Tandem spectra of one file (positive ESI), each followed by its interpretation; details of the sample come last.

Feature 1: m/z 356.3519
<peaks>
[97.1007:0.166] C7H13+
[135.1175:0.160] C10H15+
[149.9523:0.138]
[163.1476:0.181] C12H19+ (loss of C10H27NO2)
[286.0087:0.234]
[294.3163:0.304] C20H40N+ (loss of C2H6O2)
[299.1645:0.125]
[314.3419:0.216] C20H44NO+ (loss of C2H2O)
[321.3159:0.322] C22H41O+ (loss of H2O + NH3)
[338.3415:1.000] C22H44NO+ (loss of H2O)
</peaks>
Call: Ion formula C22H46NO2+; adduct and structure open. Observed at 45.8 min.

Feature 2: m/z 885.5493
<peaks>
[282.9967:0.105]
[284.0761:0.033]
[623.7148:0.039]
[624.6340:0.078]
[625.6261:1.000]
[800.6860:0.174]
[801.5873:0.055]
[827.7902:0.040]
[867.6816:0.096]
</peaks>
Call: Lipid PI 38:5 (C47H81O13P, [M+H]+); chains and positions are not fixed. This ion alone may not settle the call. Observed at 46.3 min.

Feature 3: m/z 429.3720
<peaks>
[149.0962:0.065] C10H13O+
[163.1120:0.186] C11H15O+
[165.0912:1.000] C10H13O2+
[175.1119:0.065] C12H15O+
[177.0911:0.104] C11H13O2+
[191.1068:0.121] C12H15O2+
[205.1225:0.158] C13H17O2+
[219.1381:0.116] C14H19O2+
[233.1538:0.060] C15H21O2+ (loss of C14H28)
[247.1696:0.040] C16H23O2+ (loss of C13H26)
[289.2164:0.045] C19H29O2+ (loss of C10H20)
[303.2321:0.041] C20H31O2+ (loss of C9H18)
[401.3418:0.052] C27H45O2+ (loss of C2H4)
[429.3727:0.368] precursor
</peaks>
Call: Ion formula C29H49O2+; adduct and structure open. Likely class: Prenol lipids. Observed at 47.2 min.

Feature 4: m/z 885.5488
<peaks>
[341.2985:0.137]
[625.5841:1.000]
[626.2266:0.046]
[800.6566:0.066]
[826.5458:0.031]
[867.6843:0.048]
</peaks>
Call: Lipid PI 38:5 (C47H81O13P, [M+H]+); chains and positions are not fixed. This ion alone may not settle the call. Observed at 47.5 min.

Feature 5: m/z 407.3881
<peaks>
[95.0853:0.449] C7H11+
[97.1009:0.264] C7H13+
[109.1010:0.677] C8H13+
[113.0596:1.000] C6H9O2+
[123.0803:0.297] C8H11O+
[123.1168:0.806] C9H15+
[127.0753:0.297] C7H11O2+
[137.0961:0.392] C9H13O+
[137.1325:0.661] C10H17+
[141.0910:0.264] C8H13O2+
[151.1480:0.628] C11H19+
[155.1067:0.455] C9H15O2+
[165.1639:0.319] C12H21+
[407.3877:0.258] precursor
</peaks>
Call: Ion formula C27H51O2+; adduct and structure open. Observed at 47.9 min.

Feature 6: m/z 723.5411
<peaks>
[146.9817:0.124] C2H5NaO4P+
[184.0733:0.031]
[540.4747:1.000]
[664.4667:0.393] C36H68NNaO6P+ (loss of C3H9N)
[723.5392:0.031] precursor
</peaks>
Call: Lipid SM 34:2;O2 (C39H77N2O6P, [M+Na]+); chains and positions are not fixed. Observed at 48.7 min.

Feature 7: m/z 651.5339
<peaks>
[91.0538:0.358] C7H7+
[93.0695:0.276] C7H9+
[95.0852:0.443] C7H11+
[105.0696:0.291] C8H9+
[107.0853:0.152] C8H11+
[109.1009:0.308] C8H13+
[117.0696:0.266] C9H9+
[119.0854:0.277] C9H11+
[131.0854:0.382] C10H11+
[133.1011:0.178] C10H13+
[145.1011:0.229] C11H13+
[159.1167:0.159] C12H15+
[341.3046:0.151] C21H41O3+
[651.5339:1.000] precursor
</peaks>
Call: Likely formula C43H72O5 ([M+H-H2O]+, ion C43H71O4+). Observed at 49.3 min.

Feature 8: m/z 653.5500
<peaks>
[91.0540:0.288] C7H7+
[93.0696:0.213] C7H9+
[95.0852:0.356] C7H11+
[97.1008:0.125] C7H13+
[105.0697:0.236] C8H9+
[107.0854:0.122] C8H11+
[109.1010:0.270] C8H13+
[117.0697:0.145] C9H9+
[119.0855:0.260] C9H11+
[123.1167:0.124] C9H15+
[131.0854:0.222] C10H11+
[133.1011:0.173] C10H13+
[145.1011:0.126] C11H13+
[653.5497:1.000] precursor
</peaks>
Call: Ion formula C43H73O4+; adduct and structure open. Observed at 51.8 min.

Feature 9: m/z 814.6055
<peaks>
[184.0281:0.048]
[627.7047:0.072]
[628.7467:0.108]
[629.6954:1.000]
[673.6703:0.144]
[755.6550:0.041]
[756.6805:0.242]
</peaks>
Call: No confident match or formula. Observed at 52.3 min.

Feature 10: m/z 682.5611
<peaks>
[252.2689:0.121] C17H34N+
[264.2685:1.000] C18H34N+
[265.2719:0.063]
[282.2793:0.119] C18H36NO+
[502.4988:0.031]
[504.5144:0.050] C34H66NO+ (loss of C6H10O6)
[520.5090:0.039]
</peaks>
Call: Likely formula C40H77NO8 ([M+H-H2O]+, ion C40H76NO7+). Likely class: Sphingolipids. Observed at 52.9 min.

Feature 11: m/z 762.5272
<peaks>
[184.0734:1.000] C5H15NO4P+
[185.0770:0.110]
[186.0774:0.036]
[577.5184:0.229] C37H69O4+ (loss of C3H8NO6P)
[621.4851:0.035]
</peaks>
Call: Likely formula C40H76NO10P ([M+H]+, ion C40H77NO10P+). Likely class: Glycerophospholipids. Observed at 53.1 min.

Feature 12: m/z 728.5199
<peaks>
[146.9818:0.962] C2H5NaO4P+
[184.0734:0.244]
[523.4720:0.540] C33H63O4+
[545.4542:1.000]
[587.5029:0.075]
[669.4448:0.806] C35H67NaO8P+ (loss of C3H9N)
[728.5190:0.552] precursor
</peaks>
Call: Ion formula C38H76NNaO8P+; adduct and structure open. Likely class: Glycerophospholipids. Observed at 53.6 min.

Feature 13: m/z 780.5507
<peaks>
[146.9819:0.566] C2H5NaO4P+
[184.0736:0.338]
[575.5038:0.337] C37H67O4+
[597.4853:1.000]
[639.5297:0.057] C40H72NaO4+ (loss of C2H8NO4P)
[721.4777:0.622] C39H71NaO8P+ (loss of C3H9N)
[780.5510:0.391] precursor
</peaks>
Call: Ion formula C42H80NNaO8P+; adduct and structure open. Likely class: Glycerophospholipids. Observed at 55.5 min.

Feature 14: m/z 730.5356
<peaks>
[184.0733:0.884] C5H15NO4P+
[251.2370:0.034]
[265.2526:0.039]
[266.2843:0.232] C18H36N+
[589.5190:1.000] C38H69O4+ (loss of C2H8NO4P)
</peaks>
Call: Ion formula C40H77NO8P+; adduct and structure open. Likely class: Glycerophospholipids. Observed at 55.9 min.

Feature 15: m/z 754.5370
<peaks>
[91.0539:0.088] C7H7+
[95.0852:0.146] C7H11+
[109.1010:0.094] C8H13+
[119.0854:0.110] C9H11+
[133.1012:0.101] C10H13+
[146.9817:0.400]
[184.0733:0.551] C5H15NO4P+
[203.1794:0.168] C15H23+
[327.2892:1.000] C20H39O3+
[330.2791:0.098] C22H36NO+
[381.2997:0.083] C23H41O4+
[549.4871:0.219] C35H65O4+
[571.4695:0.321] C37H63O4+ (loss of C5H14NO4P)
[613.5181:0.943] C40H69O4+ (loss of C2H8NO4P)
</peaks>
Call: Ion formula C42H77NO8P+; adduct and structure open. Likely class: Glycerophospholipids. Observed at 56.1 min.

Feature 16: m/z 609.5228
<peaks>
[91.0538:0.380] C7H7+
[93.0695:0.490] C7H9+
[95.0852:0.854] C7H11+
[97.0644:0.271] C6H9O+
[105.0694:0.322] C8H9+
[107.0853:0.397] C8H11+
[109.1009:0.507] C8H13+
[119.0854:0.409] C9H11+
[121.1010:0.576] C9H13+
[131.0851:0.231] C10H11+
[133.1010:0.343] C10H13+
[135.1168:0.386] C10H15+
[279.2678:1.000] C19H35O+
[609.5250:0.978] precursor
</peaks>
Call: Ion formula probably C41H69O3+. This ion alone may not settle the call. Observed at 56.6 min.

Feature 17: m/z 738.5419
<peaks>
[91.0539:0.120] C7H7+
[95.0853:0.102] C7H11+
[105.0697:0.113] C8H9+
[119.0855:0.180] C9H11+
[121.1011:0.105] C9H13+
[129.0547:0.129] C6H9O3+
[133.1012:0.126] C10H13+
[184.0734:0.298] C5H15NO4P+
[185.0770:0.125]
[186.0777:0.123]
[203.1796:0.225] C15H23+
[280.2998:0.313] C19H38N+
[361.2736:1.000] C23H37O3+
[378.2768:0.410] C19H41NO4P+
</peaks>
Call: Ion formula C42H77NO7P+; adduct and structure open. Likely class: Glycerophospholipids. Observed at 57.7 min.

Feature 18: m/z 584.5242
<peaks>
[284.2945:0.195] C18H38NO+
[296.3312:1.000] C20H42N+
[299.3180:0.202]
[380.4246:0.302] C26H54N+
[426.4307:0.942] C27H56NO2+ (loss of C8H14O3)
[440.4458:0.547] C28H58NO2+ (loss of C7H12O3)
[454.4624:0.335] C29H60NO2+ (loss of C6H10O3)
[468.4776:0.302] C30H62NO2+ (loss of C5H8O3)
[482.4926:0.267] C31H64NO2+ (loss of C4H6O3)
[496.5082:0.288] C32H66NO2+ (loss of C3H4O3)
[510.5250:0.310] C33H68NO2+ (loss of C2H2O3)
[524.5402:0.553]
[538.5551:0.557]
[566.5886:0.434]
</peaks>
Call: Ion formula C35H70NO5+; adduct and structure open. Likely class: Glycerolipids. Observed at 59.0 min.

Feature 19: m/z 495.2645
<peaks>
[327.0786:0.118] C18H16O4P+ (loss of C12H24)
[383.1413:0.535] C22H24O4P+ (loss of C8H16)
[384.1448:0.102]
[439.2037:1.000] C26H32O4P+ (loss of C4H8)
[440.2072:0.238]
[495.2666:0.834] precursor
</peaks>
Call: Ion formula C30H40O4P+; adduct and structure open. Likely class: Organic phosphoric acids and derivatives. Observed at 59.3 min.

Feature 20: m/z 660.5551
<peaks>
[95.0852:0.107] C7H11+
[109.1010:0.074] C8H13+
[119.0856:0.078] C9H11+
[121.1013:0.086] C9H13+
[131.0856:0.069] C10H11+
[133.1013:0.097] C10H13+
[135.1168:0.081] C10H15+
[175.1476:0.075] C13H19+
[203.1795:0.176] C15H23+
[269.2263:0.166] C20H29+
[287.2361:0.122] C20H31O+
[313.2747:0.099] C19H37O3+
[339.2890:1.000] C21H39O3+
[361.2736:0.149] C23H37O3+
</peaks>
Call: [M+NH4]+ of DG 18:1_20:4, C41H70O5 (rule-based lipid annotation). Chain lengths come from the fragments; sn-positions and double-bond positions are open. Observed at 59.9 min.

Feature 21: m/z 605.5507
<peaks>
[93.0697:0.210] C7H9+
[95.0853:1.000] C7H11+
[97.1009:0.421] C7H13+
[107.0855:0.175] C8H11+
[109.1011:0.646] C8H13+
[111.1168:0.214] C8H15+
[121.1011:0.441] C9H13+
[123.1169:0.271] C9H15+
[135.1169:0.417] C10H15+
[137.1326:0.111] C10H17+
[149.1325:0.190] C11H17+
[247.2423:0.093] C18H31+
[265.2526:0.133] C18H33O+
[605.5510:0.156] precursor
</peaks>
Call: Ion formula C39H73O4+; adduct and structure open. Likely class: Glycerolipids. Observed at 59.9 min.

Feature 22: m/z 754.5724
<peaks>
[95.0852:0.186] C7H11+
[119.0854:0.159] C9H11+
[121.1010:0.119] C9H13+
[146.9816:0.200]
[184.0733:0.209] C5H15NO4P+
[203.1794:0.177] C15H23+
[330.2790:0.292] C22H36NO+
[361.2735:0.233] C23H37O3+
[362.2771:0.420]
[363.2800:0.253]
[365.3045:0.634] C23H41O3+
[391.3201:0.362] C25H43O3+
[393.2954:0.189]
[613.5554:1.000] C41H73O3+ (loss of C2H8NO4P)
</peaks>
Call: Ion formula C43H81NO7P+; adduct and structure open. Likely class: Glycerophospholipids. Observed at 60.0 min.

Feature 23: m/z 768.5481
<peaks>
[120.9660:0.449]
[145.9977:0.039]
[164.0083:0.835] C2H8NNaO4P+
[184.0733:1.000]
[265.2523:0.034]
[341.3049:0.066] C21H41O3+
[441.2378:0.086] C21H39NaO6P+
[443.2526:0.037]
[605.5504:0.878] C39H73O4+ (loss of C2H7NNaO4P)
[606.5536:0.076]
[627.5316:0.940] C39H72NaO4+ (loss of C2H8NO4P)
[628.5361:0.074]
[725.5085:0.191] C39H75NaO8P+ (loss of C2H5N)
[768.5509:0.051] precursor
</peaks>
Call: Ion formula C41H80NNaO8P+; adduct and structure open. Likely class: Glycerophospholipids. Observed at 60.0 min.

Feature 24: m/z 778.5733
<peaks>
[91.0539:0.054] C7H7+
[93.0696:0.057] C7H9+
[95.0852:0.047] C7H11+
[105.0697:0.044] C8H9+
[107.0853:0.040] C8H11+
[119.0855:0.058] C9H11+
[121.1010:0.046] C9H13+
[131.0855:0.044] C10H11+
[133.1012:0.046] C10H13+
[145.1012:0.034]
[294.3153:0.143] C20H40N+
[387.2891:1.000] C25H39O3+
[392.2921:0.237] C20H43NO4P+
</peaks>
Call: Ion formula C45H81NO7P+; adduct and structure open. Likely class: Glycerophospholipids. Observed at 60.7 min.

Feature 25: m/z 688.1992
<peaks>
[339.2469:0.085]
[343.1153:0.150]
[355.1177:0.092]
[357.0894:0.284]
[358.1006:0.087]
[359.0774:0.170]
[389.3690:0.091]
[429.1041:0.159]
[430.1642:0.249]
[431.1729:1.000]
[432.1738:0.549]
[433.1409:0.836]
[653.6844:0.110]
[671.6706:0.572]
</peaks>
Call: Unknown. Observed at 61.8 min.

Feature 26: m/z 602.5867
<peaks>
[224.2372:0.073] C15H30N+
[236.2373:0.663] C16H30N+
[250.2530:0.054] C17H32N+
[252.2686:0.136] C17H34N+
[254.2478:0.123] C16H32NO+
[264.2684:1.000] C18H34N+
[282.2792:0.187] C18H36NO+
[584.5770:0.049] C40H74NO+ (loss of H2O)
[602.5860:0.074] precursor
</peaks>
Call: Level 3: Cer 40:2;O2 | C40H77NO3 | [M+H-H2O]+. Observed at 62.1 min.

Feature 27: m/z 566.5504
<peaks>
[282.2791:1.000] C18H36NO+
[283.2630:0.044] C18H35O2+
[300.2895:0.307] C18H38NO2+
[310.3102:0.489] C20H40NO+
[328.3209:0.137] C20H42NO2+
</peaks>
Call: Likely formula C36H71NO3 ([M+H]+, ion C36H72NO3+). Likely class: Fatty Acyls. Observed at 62.1 min.
Candidates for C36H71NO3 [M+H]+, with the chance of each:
  N-hexadecanoyl-N-(2-hydroxyethyl)octadecanamide, CCCCCCCCCCCCCCCCCC(=O)N(CCO)C(=O)CCCCCCCCCCCCCCC 6%
  CCCCCCCCCCCCCCCCCC(=O)NCCOC(=O)CCCCCCCCCCCCCCC (in silico) 3%
  CCCCCCCCCCCCCCCCCC(=O)OCCNC(=O)CCCCCCCCCCCCCCC (in silico) 3%
  something else 88%

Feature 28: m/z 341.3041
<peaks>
[95.0852:0.109] C7H11+
[97.1009:0.055] C7H13+
[103.0752:0.018] C5H11O2+
[109.1010:0.077] C8H13+
[111.1166:0.028] C8H15+
[123.1168:0.043] C9H15+
[125.1321:0.006] C9H17+
[137.1323:0.017] C10H17+
[151.1479:0.008] C11H19+ (loss of C10H22O3)
[249.2580:0.008] C18H33+ (loss of C3H8O3)
[267.2678:0.023] C18H35O+ (loss of C3H6O2)
[285.2786:0.096] C18H37O2+ (loss of C3H4O)
[324.9867:0.008]
[341.3047:1.000] precursor
</peaks>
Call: Ion formula C21H41O3+; adduct and structure open. Likely class: Glycerolipids. Observed at 62.2 min.

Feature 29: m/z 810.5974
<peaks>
[146.9819:0.430] C2H5NaO4P+
[184.0735:1.000]
[605.5511:0.213] C39H73O4+
[606.5545:0.048]
[627.5322:0.552]
[628.5363:0.122]
[751.5245:0.396] C41H77NaO8P+ (loss of C3H9N)
[752.5293:0.090]
[810.5983:0.263] precursor
</peaks>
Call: Ion formula C44H86NNaO8P+; adduct and structure open. Likely class: Glycerophospholipids. Observed at 62.6 min.

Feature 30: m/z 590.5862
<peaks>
[236.2375:0.097] C16H30N+
[238.2531:0.124] C16H32N+
[250.2530:1.000] C17H32N+
[264.2686:0.111] C18H34N+
[268.2635:0.199] C17H34NO+
</peaks>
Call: Ion formula C39H76NO2+; adduct and structure open. Likely class: Sphingolipids. Observed at 63.3 min.

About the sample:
Organism: Homo sapiens
MS platform: LTQ Orbitrap Velos
Method: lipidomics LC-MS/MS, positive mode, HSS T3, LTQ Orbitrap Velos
Treatment: icMERS-CoV infection
Time: 24 h
Material: primary lung fibroblasts
Title: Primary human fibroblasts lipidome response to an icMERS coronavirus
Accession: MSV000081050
